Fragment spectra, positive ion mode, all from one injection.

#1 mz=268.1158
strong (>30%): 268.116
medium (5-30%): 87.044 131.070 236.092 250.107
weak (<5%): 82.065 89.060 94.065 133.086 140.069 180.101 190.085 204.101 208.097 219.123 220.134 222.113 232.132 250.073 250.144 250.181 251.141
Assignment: The ion is C11H19NNaO5+. Another ion of the same compound would help confirm this. Confidence 0.98. Elutes at 214 s.
Peak assignments: 268.116: C11H19NNaO5+ (precursor); 219.123: C10H19O5+ (loss of CNNa); 208.097: C11H14NO3+ (loss of H5NaO2); 180.101: C10H14NO2+ (loss of CH5NaO3); 140.069: C5H11NNaO2+; 133.086: C6H13O3+; 131.070: C6H11O3+; 94.065: C6H8N+; 89.060: C4H9O2+; 87.044: C4H7O2+; 82.065: C5H8N+

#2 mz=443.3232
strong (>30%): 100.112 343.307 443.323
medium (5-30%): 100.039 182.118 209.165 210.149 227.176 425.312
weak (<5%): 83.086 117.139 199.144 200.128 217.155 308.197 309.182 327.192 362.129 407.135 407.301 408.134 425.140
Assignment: Ion C22H43N4O5+, likely [M+H]+ of C22H42N4O5; structure open. Likely class: Fatty Acyls. Confidence 0.95. Elutes at 214 s.
Peak assignments: 443.323: C22H43N4O5+ (precursor); 425.312: C22H41N4O4+ (loss of H2O); 407.301: C22H39N4O3+ (loss of 2 H2O); 343.307: C18H39N4O2+; 327.192: C16H27N2O5+; 227.176: C12H23N2O2+; 217.155: C10H21N2O3+; 210.149: C12H20NO2+; 209.165: C12H21N2O+; 200.128: C10H18NO3+; 199.144: C10H19N2O2+; 182.118: C10H16NO2+; 117.139: C6H17N2+; 100.112: C6H14N+; 100.039: C4H6NO2+; 83.086: C6H11+
Chance of each structure for C22H42N4O5 [M+H]+: NCCCCCCNC(=O)CCCCC(=O)NCCCCCCNC(=O)CCC(=O)O (in silico) (15%); none of these (85%)

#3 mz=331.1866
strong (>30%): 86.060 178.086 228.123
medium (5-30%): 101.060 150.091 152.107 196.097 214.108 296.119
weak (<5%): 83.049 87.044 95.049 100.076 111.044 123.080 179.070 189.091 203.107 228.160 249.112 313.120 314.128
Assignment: Ion C15H27N2O6+, likely [M+H]+ of C15H26N2O6; structure open. Likely class: Carboxylic acids and derivatives. Confidence 0.96. Elutes at 215 s.
Peak assignments: 228.123: C11H18NO4+; 214.108: C10H16NO4+; 196.097: C10H14NO3+; 178.086: C10H12NO2+; 152.107: C9H14NO+; 150.091: C9H12NO+; 111.044: C6H7O2+; 101.060: C5H9O2+; 100.076: C5H10NO+; 86.060: C4H8NO+
Chance of each structure for C15H26N2O6 [M+H]+: O=C(O)CCCNC(=O)CCCCCC(=O)NCCCC(=O)O (10%); none of these (90%)

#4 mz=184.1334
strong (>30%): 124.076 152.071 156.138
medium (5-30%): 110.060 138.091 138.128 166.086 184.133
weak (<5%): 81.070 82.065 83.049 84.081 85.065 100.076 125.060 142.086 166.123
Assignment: The ion is C10H18NO2+. Confidence 1.00. Elutes at 219 s.
Peak assignments: 184.133: C10H18NO2+ (precursor); 166.123: C10H16NO+ (loss of H2O); 156.138: C9H18NO+ (loss of CO); 142.086: C7H12NO2+ (loss of C3H6); 138.128: C9H16N+ (loss of CH2O2); 138.091: C8H12NO+ (loss of C2H6O); 125.060: C7H9O2+ (loss of C3H9N); 124.076: C7H10NO+ (loss of C3H8O); 110.060: C6H8NO+ (loss of C4H10O)

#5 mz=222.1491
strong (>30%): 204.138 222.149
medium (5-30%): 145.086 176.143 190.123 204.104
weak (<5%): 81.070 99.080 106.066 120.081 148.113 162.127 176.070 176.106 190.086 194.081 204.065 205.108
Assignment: The ion is C13H20NO2+. Confidence 0.99. Elutes at 234 s.
Peak assignments: 222.149: C13H20NO2+ (precursor); 204.138: C13H18NO+ (loss of H2O); 190.123: C12H16NO+ (loss of CH4O); 176.143: C12H18N+ (loss of CH2O2)

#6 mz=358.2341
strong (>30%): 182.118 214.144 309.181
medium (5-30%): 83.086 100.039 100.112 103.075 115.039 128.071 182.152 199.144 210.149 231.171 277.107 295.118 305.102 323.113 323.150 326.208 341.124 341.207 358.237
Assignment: Ion C17H32N3O5+, likely [M+H]+ of C17H31N3O5; structure open. Confidence 0.92. Elutes at 241 s.
Peak assignments: 358.237: C17H32N3O5+ (precursor); 341.207: C17H29N2O5+ (loss of NH3); 326.208: C16H28N3O4+ (loss of CH4O); 309.181: C16H25N2O4+ (loss of CH7NO); 231.171: C11H23N2O3+; 214.144: C11H20NO3+; 210.149: C12H20NO2+; 199.144: C10H19N2O2+; 182.118: C10H16NO2+; 128.071: C6H10NO2+; 115.039: C5H7O3+; 103.075: C5H11O2+; 100.112: C6H14N+; 100.039: C4H6NO2+; 83.086: C6H11+

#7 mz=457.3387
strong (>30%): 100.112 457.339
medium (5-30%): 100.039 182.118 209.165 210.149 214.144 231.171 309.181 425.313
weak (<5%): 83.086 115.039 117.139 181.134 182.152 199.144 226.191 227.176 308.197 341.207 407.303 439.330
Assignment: Ion C23H45N4O5+, likely [M+H]+ of C23H44N4O5; structure open. Likely class: Carboxylic acids and derivatives. Confidence 0.98. Elutes at 242 s.
Peak assignments: 457.339: C23H45N4O5+ (precursor); 425.313: C22H41N4O4+ (loss of CH4O); 407.303: C22H39N4O3+ (loss of CH6O2); 231.171: C11H23N2O3+; 227.176: C12H23N2O2+; 226.191: C12H24N3O+; 214.144: C11H20NO3+; 210.149: C12H20NO2+; 209.165: C12H21N2O+; 199.144: C10H19N2O2+; 182.118: C10H16NO2+; 181.134: C10H17N2O+; 117.139: C6H17N2+; 115.039: C5H7O3+; 100.112: C6H14N+; 100.039: C4H6NO2+; 83.086: C6H11+
Chance of each structure for C23H44N4O5 [M+H]+: COC(=O)CCC(=O)NCCCCCCNC(=O)CCCCC(=O)NCCCCCCN (in silico) (16%); none of these (84%)

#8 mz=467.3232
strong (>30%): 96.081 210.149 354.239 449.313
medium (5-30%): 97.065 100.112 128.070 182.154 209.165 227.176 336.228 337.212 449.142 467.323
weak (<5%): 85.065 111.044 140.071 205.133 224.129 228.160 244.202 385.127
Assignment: Ion C24H43N4O5+, likely [M+H]+ of C24H42N4O5; structure open. Likely class: Lactams. Confidence 0.88. Elutes at 247 s.
Peak assignments: 467.323: C24H43N4O5+ (precursor); 449.313: C24H41N4O4+ (loss of H2O); 354.239: C18H32N3O4+; 337.212: C18H29N2O4+; 336.228: C18H30N3O3+; 227.176: C12H23N2O2+; 210.149: C12H20NO2+; 209.165: C12H21N2O+; 182.154: C11H20NO+; 128.070: C6H10NO2+; 100.112: C6H14N+; 97.065: C6H9O+; 96.081: C6H10N+

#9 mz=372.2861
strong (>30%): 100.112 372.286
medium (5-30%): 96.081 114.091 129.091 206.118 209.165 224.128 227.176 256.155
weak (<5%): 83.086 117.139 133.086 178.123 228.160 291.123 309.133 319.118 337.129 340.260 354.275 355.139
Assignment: Ion C19H38N3O4+, likely [M+H]+ of C19H37N3O4; structure open. Likely class: Fatty Acyls. Confidence 0.99. Elutes at 251 s.
Peak assignments: 372.286: C19H38N3O4+ (precursor); 354.275: C19H36N3O3+ (loss of H2O); 340.260: C18H34N3O3+ (loss of CH4O); 256.155: C13H22NO4+; 228.160: C12H22NO3+; 227.176: C12H23N2O2+; 209.165: C12H21N2O+; 178.123: C11H16NO+; 129.091: C7H13O2+; 117.139: C6H17N2+; 114.091: C6H12NO+; 100.112: C6H14N+; 96.081: C6H10N+; 83.086: C6H11+

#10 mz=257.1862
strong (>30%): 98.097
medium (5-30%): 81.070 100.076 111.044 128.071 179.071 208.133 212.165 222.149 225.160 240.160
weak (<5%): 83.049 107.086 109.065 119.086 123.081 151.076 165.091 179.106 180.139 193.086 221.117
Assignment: Ion C13H25N2O3+, likely [M+H]+ of C13H24N2O3; structure open. Confidence 0.96. Elutes at 266 s.
Peak assignments: 240.160: C13H22NO3+ (loss of NH3); 225.160: C12H21N2O2+ (loss of CH4O); 222.149: C13H20NO2+ (loss of H2O + NH3); 212.165: C12H22NO2+ (loss of CH3NO); 208.133: C12H18NO2+ (loss of CH7NO); 180.139: C11H18NO+ (loss of C2H7NO2); 128.071: C6H10NO2+; 111.044: C6H7O2+; 107.086: C8H11+; 100.076: C5H10NO+; 98.097: C6H12N+; 81.070: C6H9+

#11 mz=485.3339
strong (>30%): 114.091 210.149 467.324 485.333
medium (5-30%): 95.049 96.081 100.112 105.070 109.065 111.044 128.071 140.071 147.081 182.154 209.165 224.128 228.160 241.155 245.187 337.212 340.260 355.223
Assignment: Ion C24H45N4O6+, likely [M+H]+ of C24H44N4O6; structure open. Confidence 0.95. Elutes at 268 s.
Peak assignments: 485.333: C24H45N4O6+ (precursor); 467.324: C24H43N4O5+ (loss of H2O); 355.223: C18H31N2O5+; 340.260: C18H34N3O3+; 337.212: C18H29N2O4+; 245.187: C12H25N2O3+; 241.155: C12H21N2O3+; 228.160: C12H22NO3+; 224.128: C12H18NO3+; 210.149: C12H20NO2+; 209.165: C12H21N2O+; 182.154: C11H20NO+; 147.081: C10H11O+; 140.071: C7H10NO2+; 128.071: C6H10NO2+; 114.091: C6H12NO+; 111.044: C6H7O2+; 109.065: C7H9O+; 105.070: C8H9+; 100.112: C6H14N+; 96.081: C6H10N+; 95.049: C6H7O+

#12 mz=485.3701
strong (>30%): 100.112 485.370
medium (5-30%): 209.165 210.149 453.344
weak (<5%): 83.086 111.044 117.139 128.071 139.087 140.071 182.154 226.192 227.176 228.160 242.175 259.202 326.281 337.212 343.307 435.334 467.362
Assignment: Ion C25H49N4O5+, likely [M+H]+ of C25H48N4O5; structure open. Confidence 1.00. Elutes at 279 s.
Peak assignments: 485.370: C25H49N4O5+ (precursor); 453.344: C24H45N4O4+ (loss of CH4O); 435.334: C24H43N4O3+ (loss of CH6O2); 343.307: C18H39N4O2+; 259.202: C13H27N2O3+; 242.175: C13H24NO3+; 228.160: C12H22NO3+; 227.176: C12H23N2O2+; 226.192: C12H24N3O+; 210.149: C12H20NO2+; 209.165: C12H21N2O+; 182.154: C11H20NO+; 128.071: C6H10NO2+; 111.044: C6H7O2+; 100.112: C6H14N+; 83.086: C6H11+

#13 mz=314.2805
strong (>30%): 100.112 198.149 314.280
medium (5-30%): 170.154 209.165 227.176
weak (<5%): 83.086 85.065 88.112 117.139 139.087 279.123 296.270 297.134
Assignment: Ion C17H36N3O2+, likely [M+H]+ of C17H35N3O2; structure open. Confidence 0.98. Elutes at 279 s.
Peak assignments: 314.280: C17H36N3O2+ (precursor); 296.270: C17H34N3O+ (loss of H2O); 227.176: C12H23N2O2+ (loss of C5H13N); 198.149: C11H20NO2+; 170.154: C10H20NO+; 117.139: C6H17N2+; 100.112: C6H14N+; 88.112: C5H14N+; 83.086: C6H11+
Chance of each structure for C17H35N3O2 [M+H]+: CCCCCNC(=O)CCCCC(=O)NCCCCCCN (in silico) (20%); none of these (80%)

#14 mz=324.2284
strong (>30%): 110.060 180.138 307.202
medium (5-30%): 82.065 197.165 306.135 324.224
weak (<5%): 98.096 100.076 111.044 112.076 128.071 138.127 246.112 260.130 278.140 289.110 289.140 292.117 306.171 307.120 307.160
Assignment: The ion is C17H30N3O3+. Confidence 0.97. Elutes at 285 s.
Peak assignments: 307.202: C17H27N2O3+ (loss of NH3); 197.165: C11H21N2O+; 180.138: C11H18NO+; 110.060: C6H8NO+; 82.065: C5H8N+

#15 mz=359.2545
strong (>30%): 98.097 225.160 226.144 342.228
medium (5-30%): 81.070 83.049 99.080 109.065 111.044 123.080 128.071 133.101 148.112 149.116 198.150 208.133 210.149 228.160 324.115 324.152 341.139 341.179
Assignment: Ion C18H35N2O5+, likely [M+H]+ of C18H34N2O5; structure open. Confidence 0.83. Elutes at 308 s.
Peak assignments: 342.228: C18H32NO5+ (loss of NH3); 228.160: C12H22NO3+; 226.144: C12H20NO3+; 225.160: C12H21N2O2+; 210.149: C12H20NO2+; 198.150: C11H20NO2+; 148.112: C10H14N+; 133.101: C10H13+; 128.071: C6H10NO2+; 111.044: C6H7O2+; 109.065: C7H9O+; 99.080: C6H11O+; 98.097: C6H12N+; 83.049: C5H7O+; 81.070: C6H9+

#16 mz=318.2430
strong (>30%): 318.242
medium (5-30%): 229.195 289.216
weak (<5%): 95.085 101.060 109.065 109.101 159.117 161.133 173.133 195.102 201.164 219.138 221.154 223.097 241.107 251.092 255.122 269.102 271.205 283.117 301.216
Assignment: Ion C20H32NO2+, likely [M+H]+ of C20H31NO2; structure open. Confidence 0.74. Elutes at 325 s.
Peak assignments: 318.242: C20H32NO2+ (precursor); 301.216: C20H29O2+ (loss of NH3); 289.216: C19H29O2+ (loss of CH3N); 271.205: C19H27O+ (loss of CH5NO); 229.195: C17H25+ (loss of C3H7NO2); 221.154: C14H21O2+ (loss of C6H11N); 219.138: C14H19O2+ (loss of C6H13N); 201.164: C15H21+; 173.133: C13H17+; 161.133: C12H17+; 159.117: C12H15+; 109.101: C8H13+; 109.065: C7H9O+; 101.060: C5H9O2+; 95.085: C7H11+

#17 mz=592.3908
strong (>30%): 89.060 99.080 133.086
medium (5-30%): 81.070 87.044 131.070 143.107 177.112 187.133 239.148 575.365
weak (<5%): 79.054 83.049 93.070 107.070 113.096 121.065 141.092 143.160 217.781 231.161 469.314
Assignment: Ion C26H58NO13+, likely [M+NH4]+ of C26H54O13; structure open. Likely class: Organooxygen compounds. Confidence 0.97. Elutes at 325 s.
Peak assignments: 575.365: C26H55O13+ (loss of NH3); 187.133: C10H19O3+; 177.112: C8H17O4+; 143.107: C8H15O2+; 141.092: C8H13O2+; 133.086: C6H13O3+; 131.070: C6H11O3+; 107.070: C4H11O3+; 99.080: C6H11O+; 89.060: C4H9O2+; 87.044: C4H7O2+; 81.070: C6H9+; 79.054: C6H7+

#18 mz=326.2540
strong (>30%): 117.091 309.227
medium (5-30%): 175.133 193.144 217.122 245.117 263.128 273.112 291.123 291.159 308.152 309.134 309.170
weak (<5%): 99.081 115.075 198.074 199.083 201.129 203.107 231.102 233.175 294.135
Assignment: Ion C15H36NO6+, likely [M+NH4]+ of C15H32O6; structure open. Likely class: Organooxygen compounds. Confidence 0.99. Elutes at 329 s.
Peak assignments: 309.227: C15H33O6+ (loss of NH3); 233.175: C12H25O4+ (loss of C3H11NO2); 193.144: C9H21O4+; 175.133: C9H19O3+; 117.091: C6H13O2+; 115.075: C6H11O2+

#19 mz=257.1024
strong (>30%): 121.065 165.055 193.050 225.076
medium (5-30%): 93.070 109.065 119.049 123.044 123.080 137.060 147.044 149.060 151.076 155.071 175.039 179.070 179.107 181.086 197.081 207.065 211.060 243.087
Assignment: Ion C12H17O6+, likely [M+H]+ of C12H16O6; structure open. Confidence 0.99. Elutes at 333 s.
Peak assignments: 243.087: C11H15O6+ (loss of CH2); 225.076: C11H13O5+ (loss of CH4O); 211.060: C10H11O5+ (loss of C2H6O); 207.065: C11H11O4+ (loss of CH6O2); 197.081: C10H13O4+ (loss of C2H4O2); 193.050: C10H9O4+ (loss of C2H8O2); 181.086: C10H13O3+ (loss of C2H4O3); 179.107: C11H15O2+ (loss of CH2O4); 179.070: C10H11O3+ (loss of C2H6O3); 175.039: C10H7O3+ (loss of C2H10O3); 165.055: C9H9O3+ (loss of C3H8O3); 155.071: C8H11O3+; 151.076: C9H11O2+; 149.060: C9H9O2+; 147.044: C9H7O2+; 137.060: C8H9O2+; 123.044: C7H7O2+; 121.065: C8H9O+; 119.049: C8H7O+; 109.065: C7H9O+; 93.070: C7H9+

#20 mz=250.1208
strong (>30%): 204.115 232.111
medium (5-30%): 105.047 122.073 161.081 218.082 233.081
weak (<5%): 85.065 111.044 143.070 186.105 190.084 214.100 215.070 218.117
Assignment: Ion C11H21ClNO3+, likely [M+H]+ of C11H20ClNO3; structure open. Likely class: Fatty Acyls. Confidence 0.96. Elutes at 341 s.
Peak assignments: 232.111: C11H19ClNO2+ (loss of H2O); 204.115: C10H19ClNO+ (loss of CH2O2); 143.070: C7H11O3+; 122.073: C5H13ClN+; 111.044: C6H7O2+; 105.047: C5H10Cl+
Chance of each structure for C11H20ClNO3 [M+H]+: O=C(O)CCCCC(=O)NCCCCCCl (in silico) (21%); none of these (79%)

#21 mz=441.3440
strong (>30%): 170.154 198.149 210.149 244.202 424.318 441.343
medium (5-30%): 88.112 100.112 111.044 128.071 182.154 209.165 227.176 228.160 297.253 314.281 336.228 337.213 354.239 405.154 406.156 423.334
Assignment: Ion C23H45N4O4+, likely [M+H]+ of C23H44N4O4; structure open. Confidence 0.97. Elutes at 352 s.
Peak assignments: 441.343: C23H45N4O4+ (precursor); 424.318: C23H42N3O4+ (loss of NH3); 423.334: C23H43N4O3+ (loss of H2O); 354.239: C18H32N3O4+ (loss of C5H13N); 314.281: C17H36N3O2+; 297.253: C17H33N2O2+; 244.202: C12H26N3O2+; 228.160: C12H22NO3+; 227.176: C12H23N2O2+; 210.149: C12H20NO2+; 209.165: C12H21N2O+; 198.149: C11H20NO2+; 182.154: C11H20NO+; 170.154: C10H20NO+; 128.071: C6H10NO2+; 111.044: C6H7O2+; 100.112: C6H14N+; 88.112: C5H14N+

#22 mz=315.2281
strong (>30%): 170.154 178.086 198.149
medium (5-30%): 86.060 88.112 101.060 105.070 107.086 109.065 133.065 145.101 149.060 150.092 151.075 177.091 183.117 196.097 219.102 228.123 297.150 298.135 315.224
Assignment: Ion C16H31N2O4+, likely [M+H]+ of C16H30N2O4; structure open. Likely class: Carboxylic acids and derivatives. Confidence 0.94. Elutes at 378 s.
Peak assignments: 228.123: C11H18NO4+ (loss of C5H13N); 198.149: C11H20NO2+; 183.117: C14H15+; 170.154: C10H20NO+; 151.075: C9H11O2+; 150.092: C9H12NO+; 149.060: C9H9O2+; 145.101: C11H13+; 133.065: C9H9O+; 109.065: C7H9O+; 107.086: C8H11+; 105.070: C8H9+; 101.060: C5H9O2+; 88.112: C5H14N+; 86.060: C4H8NO+

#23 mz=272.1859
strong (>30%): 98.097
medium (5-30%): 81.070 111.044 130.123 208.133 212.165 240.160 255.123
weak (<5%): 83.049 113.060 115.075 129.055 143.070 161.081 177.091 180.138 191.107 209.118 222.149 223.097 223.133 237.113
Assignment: The ion is C14H26NO4+. Likely class: Fatty Acyls. Confidence 1.00. Elutes at 380 s.
Peak assignments: 240.160: C13H22NO3+ (loss of CH4O); 222.149: C13H20NO2+ (loss of CH6O2); 212.165: C12H22NO2+ (loss of C2H4O2); 208.133: C12H18NO2+ (loss of C2H8O2); 130.123: C7H16NO+; 111.044: C6H7O2+; 98.097: C6H12N+; 81.070: C6H9+

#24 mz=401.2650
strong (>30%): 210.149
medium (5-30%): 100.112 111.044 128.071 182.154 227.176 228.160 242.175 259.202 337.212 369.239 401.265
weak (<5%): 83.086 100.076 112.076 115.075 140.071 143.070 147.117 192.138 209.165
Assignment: Ion C20H37N2O6+, likely [M+H]+ of C20H36N2O6; structure open. Likely class: Fatty Acyls. Confidence 1.00. Elutes at 381 s.
Peak assignments: 401.265: C20H37N2O6+ (precursor); 369.239: C19H33N2O5+ (loss of CH4O); 337.212: C18H29N2O4+ (loss of C2H8O2); 259.202: C13H27N2O3+; 242.175: C13H24NO3+; 228.160: C12H22NO3+; 227.176: C12H23N2O2+; 210.149: C12H20NO2+; 182.154: C11H20NO+; 140.071: C7H10NO2+; 128.071: C6H10NO2+; 111.044: C6H7O2+; 100.112: C6H14N+
Chance of each structure for C20H36N2O6 [M+H]+: COC(=O)CCCCC(=O)NCCCCCCNC(=O)CCCCC(=O)OC (24%); O=C(O)CCCCCC(=O)NCCCCCCNC(=O)CCCCCC(=O)O (3%); none of these (73%)

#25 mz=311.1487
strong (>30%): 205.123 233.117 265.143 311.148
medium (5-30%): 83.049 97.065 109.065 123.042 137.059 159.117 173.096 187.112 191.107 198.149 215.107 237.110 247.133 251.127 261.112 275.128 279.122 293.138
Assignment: Ion C16H23O6+, likely [M+H]+ of C16H22O6; structure open. Confidence 0.96. Elutes at 394 s.
Peak assignments: 311.148: C16H23O6+ (precursor); 293.138: C16H21O5+ (loss of H2O); 279.122: C15H19O5+ (loss of CH4O); 275.128: C16H19O4+ (loss of 2 H2O); 265.143: C15H21O4+ (loss of CH2O2); 261.112: C15H17O4+ (loss of CH6O2); 251.127: C14H19O4+ (loss of C2H4O2); 247.133: C15H19O3+ (loss of CH2O2 + H2O); 233.117: C14H17O3+ (loss of C2H6O3); 215.107: C14H15O2+ (loss of C2H8O4); 205.123: C13H17O2+; 191.107: C12H15O2+; 187.112: C13H15O+; 173.096: C12H13O+; 159.117: C12H15+; 137.059: C8H9O2+; 109.065: C7H9O+; 97.065: C6H9O+; 83.049: C5H7O+

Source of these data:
Source given for the study: environmental samples
Instrument: Q Exactive
Study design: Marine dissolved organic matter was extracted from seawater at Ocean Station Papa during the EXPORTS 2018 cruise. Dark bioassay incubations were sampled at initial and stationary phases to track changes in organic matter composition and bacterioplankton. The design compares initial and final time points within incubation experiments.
Setting: dark incubation experiment
Extract: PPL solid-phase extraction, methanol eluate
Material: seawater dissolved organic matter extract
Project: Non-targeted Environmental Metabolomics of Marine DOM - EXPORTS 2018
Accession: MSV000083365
